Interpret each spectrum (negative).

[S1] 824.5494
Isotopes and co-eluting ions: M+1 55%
168.0438 : 11% "C4H11NO4P-" / 253.2175 : 68% "C16H29O2-" / 255.2332 : 9% "C16H31O2-" / 259.2428 : 5% "C19H31-" / 303.2332 : 100% "C20H31O2-" / 304.2358 : 5%
Assignment: Ion C45H79NO10P-, likely [M+HCOO]- of C44H78NO8P; structure open. Class: Glycerophospholipids. (p = 0.96). Retention 17.0 min. Collision energy 30.

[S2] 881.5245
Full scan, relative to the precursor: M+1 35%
71.0783 : 5% / 78.9593 : 16% "O3P-" / 152.9967 : 34% "C3H6O5P-" / 223.0018 : 17% "C6H8O7P-" / 241.0124 : 79% "C6H10O8P-" / 255.2331 : 100% "C16H31O2-" / 259.0219 : 4% "C6H12O9P-" / 283.2435 : 11% "C21H31-" / 297.0385 : 11% "C9H14O9P-" / 327.2334 : 40% "C22H31O2-" / 391.2262 : 16% "C19H36O6P-" / 553.2765 : 20% "C25H46O11P-" / 571.2896 : 6% / 881.5226 : 11% "C47H78O13P- precursor"
Assignment: Ion C47H78O13P-, likely [M-H]- of C47H79O13P; structure open. (p = 0.99). Retention 17.0 min. Collision energy 30.

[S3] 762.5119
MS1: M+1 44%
140.0128 : 8% "C2H7NO4P-" / 241.2178 : 6% "C15H29O2-" / 253.2175 : 100% "C16H29O2-" / 285.2587 : 6% "C21H33-" / 329.2491 : 61% "C22H33O2-"
Assignment: phosphatidylethanolamine; PE 16:1_22:5; C43H74NO8P; [M-H]-. Retention 17.1 min. Collision energy 30.

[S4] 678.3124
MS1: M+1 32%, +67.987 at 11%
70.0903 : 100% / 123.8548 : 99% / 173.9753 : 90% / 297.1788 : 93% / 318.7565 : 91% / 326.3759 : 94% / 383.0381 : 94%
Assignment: No confident match or formula. Retention 17.2 min. Collision energy 30.

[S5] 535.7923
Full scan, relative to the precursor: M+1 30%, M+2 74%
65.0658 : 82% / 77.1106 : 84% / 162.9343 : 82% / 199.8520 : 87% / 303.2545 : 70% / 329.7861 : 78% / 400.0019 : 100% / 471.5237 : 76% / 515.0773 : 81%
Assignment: No confident match or formula. Retention 17.2 min. Collision energy 30.

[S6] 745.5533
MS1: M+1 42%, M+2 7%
78.9594 : 26% "O3P-" / 112.9865 : 5% / 168.0439 : 100% "C4H11NO4P-" / 241.9438 : 4% / 685.5330 : 85% "C38H74N2O6P- (C2H4O2 lost)"
Assignment: Lipid: SM 34:2;O2 (C39H77N2O6P, [M+HCOO]-). Retention 17.2 min. Collision energy 30.

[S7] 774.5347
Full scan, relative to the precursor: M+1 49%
168.0439 : 5% "C4H11NO4P-" / 224.0698 : 4% "C7H15NO5P-" / 227.2022 : 35% "C14H27O2-" / 251.2021 : 10% "C16H27O2-" / 253.2175 : 100% "C16H29O2-" / 255.2332 : 13% "C16H31O2-" / 267.2329 : 11% "C17H31O2-" / 279.2331 : 46% "C18H31O2-"
Assignment: [M+HCOO]- of PC 32:2, C40H76NO8P. (p = 0.93). Retention 17.3 min. Collision energy 30.

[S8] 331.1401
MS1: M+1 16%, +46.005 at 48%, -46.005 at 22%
57.0344 : 33% "C3H5O-" / 59.0136 : 100% "C2H3O2-" / 69.0264 : 23% / 74.9432 : 21% / 87.0093 : 86% "C3H3O3-" / 90.8887 : 21% / 115.8599 : 22% / 189.2048 : 23% / 246.9996 : 28%
Assignment: Ion formula C15H23O8-; adduct and structure open. (p = 0.96). Retention 17.3 min. Collision energy 30.

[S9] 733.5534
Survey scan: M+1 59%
63.0236 : 12% "C5H3-" / 69.0235 : 10% / 71.0692 : 10% / 78.9594 : 26% "O3P-" / 91.9330 : 11% / 111.8704 : 11% / 112.0679 : 11% / 147.8323 : 12% / 168.0442 : 86% "C4H11NO4P-" / 185.1074 : 10% / 200.0102 : 12% / 201.8766 : 12% / 213.0952 : 10% / 328.3196 : 11% / 339.6720 : 10% / 348.9661 : 11% / 452.5499 : 10% / 467.7490 : 11% / 472.9102 : 11% / 578.3834 : 12% "C29H57NO8P-" / 673.5328 : 100% "C37H74N2O6P- (C2H4O2 lost)" / 707.5042 : 12%
Assignment: [M+HCOO]- of SM 33:1;O2, C38H77N2O6P (rule-based lipid annotation). Retention 17.3 min. Collision energy 30.

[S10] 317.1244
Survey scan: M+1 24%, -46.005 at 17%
55.0187 : 5% "C3H3O-" / 57.0344 : 45% "C3H5O-" / 59.0136 : 30% "C2H3O2-" / 71.0139 : 8% "C3H3O2-" / 73.0297 : 6% "C3H5O2-" / 85.0299 : 9% "C4H5O2-" / 87.0094 : 60% "C3H3O3-" / 95.0512 : 10% "C6H7O-" / 97.0669 : 23% "C6H9O-" / 99.0462 : 100% "C5H7O2-" / 112.9867 : 63% / 113.0619 : 10% "C6H9O2-" / 115.0410 : 7% "C5H7O3-" / 117.9012 : 5% / 127.0408 : 7% "C6H7O3-" / 131.0358 : 7% "C5H7O4-" / 143.0723 : 6% "C7H11O3-" / 183.1026 : 8% "C10H15O3-" / 213.0149 : 9% / 263.7438 : 7% / 266.0508 : 6% / 271.1190 : 53% "C13H19O6- (CH2O2 lost)" / 317.1247 : 29% "C14H21O8- precursor"
Assignment: Ion formula C14H21O8-; adduct and structure open. (p = 0.94). Retention 17.3 min. Collision energy 30.

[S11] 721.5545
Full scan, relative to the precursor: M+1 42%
78.9593 : 27% "O3P-" / 101.9696 : 5% / 168.0439 : 83% "C4H11NO4P-" / 230.8198 : 5% / 233.8310 : 5% / 262.2320 : 5% / 305.3625 : 4% / 461.8368 : 4% / 661.5312 : 100% "C36H74N2O6P- (C2H4O2 lost)"
Assignment: [M+HCOO]- of SM 32:0;O2, C37H77N2O6P (rule-based lipid annotation). Retention 17.3 min. Collision energy 30.

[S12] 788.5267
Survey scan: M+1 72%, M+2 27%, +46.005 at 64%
59.0136 : 5% "C2H3O2-" / 112.9867 : 5% / 140.0127 : 7% "C2H7NO4P-" / 216.8305 : 4% / 253.2174 : 8% "C16H29O2-" / 264.9284 : 4% / 267.2324 : 6% "C17H31O2-" / 279.2330 : 100% "C18H31O2-" / 285.2589 : 4% "C21H33-" / 329.2488 : 43% "C22H33O2-" / 364.9215 : 4% / 506.8931 : 4% / 584.5994 : 4%
Assignment: PE 18:2_22:5, C45H76NO8P, [M-H]-; phosphatidylethanolamine by its class-specific fragments. Double-bond positions are not determined. Retention 17.3 min. Collision energy 30.

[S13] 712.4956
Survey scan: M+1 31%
140.0128 : 7% "C2H7NO4P-" / 196.0387 : 6% "C5H11NO5P-" / 253.2175 : 100% "C16H29O2-" / 279.2331 : 98% "C18H31O2-" / 280.2366 : 4%
Assignment: phosphatidylethanolamine; PE 16:1_18:2; C39H72NO8P; [M-H]-. Retention 17.4 min. Collision energy 30.

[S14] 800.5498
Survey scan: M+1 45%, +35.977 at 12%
168.0438 : 12% "C4H11NO4P-" / 224.0699 : 7% "C7H15NO5P-" / 227.2021 : 24% "C14H27O2-" / 251.2019 : 32% "C16H27O2-" / 253.2176 : 97% "C16H29O2-" / 255.2332 : 62% "C16H31O2-" / 277.2175 : 23% "C18H29O2-" / 279.2331 : 100% "C18H31O2-" / 281.2488 : 43% "C18H33O2-" / 305.2488 : 33% "C20H33O2-"
Assignment: Ion C43H79NO10P-, likely [M+HCOO]- of C42H78NO8P; structure open. Class: Glycerophospholipids. (p = 0.96). Retention 17.5 min. Collision energy 30.

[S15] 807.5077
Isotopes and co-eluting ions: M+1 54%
78.9594 : 20% "O3P-" / 96.9706 : 4% "H2O4P-" / 152.9968 : 42% "C3H6O5P-" / 223.0020 : 27% "C6H8O7P-" / 227.2022 : 25% "C14H27O2-" / 241.0123 : 85% "C6H10O8P-" / 253.2176 : 100% "C16H29O2-" / 255.2332 : 99% "C16H31O2-" / 259.0226 : 9% "C6H12O9P-" / 281.2487 : 30% "C18H33O2-" / 297.0378 : 10% "C9H14O9P-" / 315.0492 : 6% "C9H16O10P-" / 389.2104 : 9% "C19H34O6P-" / 391.2259 : 21% "C19H36O6P-" / 417.2425 : 7% / 551.2628 : 6% "C25H44O11P-" / 553.2795 : 12% "C25H46O11P-" / 807.5075 : 22% "C41H76O13P- precursor"
Assignment: Fragments are those of a phosphatidylinositol. Mass fits PI 16:0_16:1, C41H77O13P, as [M-H]-. Double-bond positions are not determined. Retention 17.5 min. Collision energy 30.

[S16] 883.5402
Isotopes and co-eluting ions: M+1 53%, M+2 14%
78.9594 : 18% "O3P-" / 96.9706 : 5% "H2O4P-" / 152.9967 : 32% "C3H6O5P-" / 223.0018 : 22% "C6H8O7P-" / 241.0123 : 87% "C6H10O8P-" / 255.2332 : 8% "C16H31O2-" / 259.0225 : 8% "C6H12O9P-" / 259.2432 : 8% "C19H31-" / 281.2487 : 100% "C18H33O2-" / 282.2522 : 4% / 297.0383 : 12% "C9H14O9P-" / 303.2332 : 88% "C20H31O2-" / 304.2368 : 5% / 315.0490 : 5% "C9H16O10P-" / 329.2489 : 6% "C22H33O2-" / 417.2417 : 21% "C21H38O6P-" / 579.2952 : 16% "C27H48O11P-" / 597.3057 : 6% "C27H50O12P-" / 883.5401 : 14% "C47H80O13P- precursor"
Assignment: Ion C47H80O13P-, likely [M-H]- of C47H81O13P; structure open. Class: Glycerophospholipids. (p = 1.00). Retention 17.6 min. Collision energy 30.

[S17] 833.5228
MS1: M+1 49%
78.9594 : 17% "O3P-" / 96.9706 : 5% "H2O4P-" / 152.9968 : 31% "C3H6O5P-" / 223.0017 : 20% "C6H8O7P-" / 241.0123 : 72% "C6H10O8P-" / 253.2175 : 91% "C16H29O2-" / 259.0225 : 6% "C6H12O9P-" / 281.2487 : 100% "C18H33O2-" / 297.0383 : 11% "C9H14O9P-" / 417.2416 : 22% "C21H38O6P-" / 551.2623 : 4% "C25H44O11P-" / 579.2952 : 14% "C27H48O11P-" / 833.5225 : 15% "C43H78O13P- precursor"
Assignment: Level 3: PI 16:1_18:1 | C43H79O13P | [M-H]-. Retention 17.6 min. Collision energy 30.

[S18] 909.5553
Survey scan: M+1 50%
78.9594 : 18% "O3P-" / 96.9706 : 5% "H2O4P-" / 152.9967 : 32% "C3H6O5P-" / 223.0017 : 20% "C6H8O7P-" / 241.0123 : 75% "C6H10O8P-" / 259.0227 : 8% "C6H12O9P-" / 281.2487 : 100% "C18H33O2-" / 282.2519 : 7% / 285.2588 : 5% "C21H33-" / 297.0381 : 10% "C9H14O9P-" / 315.0486 : 5% "C9H16O10P-" / 329.2490 : 65% "C22H33O2-" / 330.2518 : 5% / 417.2419 : 19% / 579.2957 : 15% "C27H48O11P-" / 597.3052 : 4% "C27H50O12P-" / 909.5542 : 17% "C49H82O13P- precursor"
Assignment: PI 18:1_22:5, C49H83O13P, [M-H]-; phosphatidylinositol by its class-specific fragments. Retention 17.6 min. Collision energy 30.

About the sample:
Organism: Homo sapiens
Acquired on: Thermo Q Exactive Orbitrap
Sample metadata: extract: methanol/MTBE/water lipid extraction (upper MTBE phase); strain: MiaPaCa-2; material: pancreatic cancer cells; chromatography: Reversed phase; Cadenza CD-C18 HPLC column (3.0 μm) 2.0 mm i.d. x 150 mm length (Imtakt, CD025)
Project: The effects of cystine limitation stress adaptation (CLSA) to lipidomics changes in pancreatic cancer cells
